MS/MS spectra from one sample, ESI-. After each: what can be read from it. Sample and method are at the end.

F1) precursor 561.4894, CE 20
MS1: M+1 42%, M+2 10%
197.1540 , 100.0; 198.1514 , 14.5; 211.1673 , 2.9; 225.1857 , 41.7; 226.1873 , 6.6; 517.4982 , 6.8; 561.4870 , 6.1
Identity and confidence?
Tentative composition C36H65O4-. Confidence 0.60. It comes off at 276 s.
Annotated peaks: 561.4870 C36H65O4- precursor; 517.4982 C35H65O2- (loss of CO2); 225.1857 C14H25O2-; 197.1540 C12H21O2-

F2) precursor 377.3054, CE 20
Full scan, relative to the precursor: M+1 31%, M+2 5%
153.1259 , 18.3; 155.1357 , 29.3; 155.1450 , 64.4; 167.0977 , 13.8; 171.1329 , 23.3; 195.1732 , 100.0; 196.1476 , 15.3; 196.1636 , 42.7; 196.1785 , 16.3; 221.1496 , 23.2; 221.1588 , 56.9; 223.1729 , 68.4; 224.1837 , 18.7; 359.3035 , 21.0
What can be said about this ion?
Unassigned. It comes off at 271 s.

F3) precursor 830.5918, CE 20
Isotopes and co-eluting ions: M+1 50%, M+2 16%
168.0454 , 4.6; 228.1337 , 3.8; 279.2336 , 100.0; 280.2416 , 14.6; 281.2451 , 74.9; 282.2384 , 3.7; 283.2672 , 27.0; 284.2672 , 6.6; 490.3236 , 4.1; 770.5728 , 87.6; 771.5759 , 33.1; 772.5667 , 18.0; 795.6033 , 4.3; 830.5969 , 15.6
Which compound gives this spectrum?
Ion C45H85NO10P-, likely [M+HCOO]- of C44H84NO8P; structure open. Likely class: Glycerophospholipids. Confidence 0.96. It comes off at 280 s.
Annotated peaks: 830.5969 C45H85NO10P- precursor; 770.5728 C43H81NO8P- (loss of C2H4O2); 279.2336 C18H31O2-; 168.0454 C11H6NO-

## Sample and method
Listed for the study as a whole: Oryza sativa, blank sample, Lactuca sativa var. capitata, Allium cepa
Acquired on: Waters Xevo G2 Q-Tof
Run details: organism: Houttuynia cordata; tissue: shoot system
Title: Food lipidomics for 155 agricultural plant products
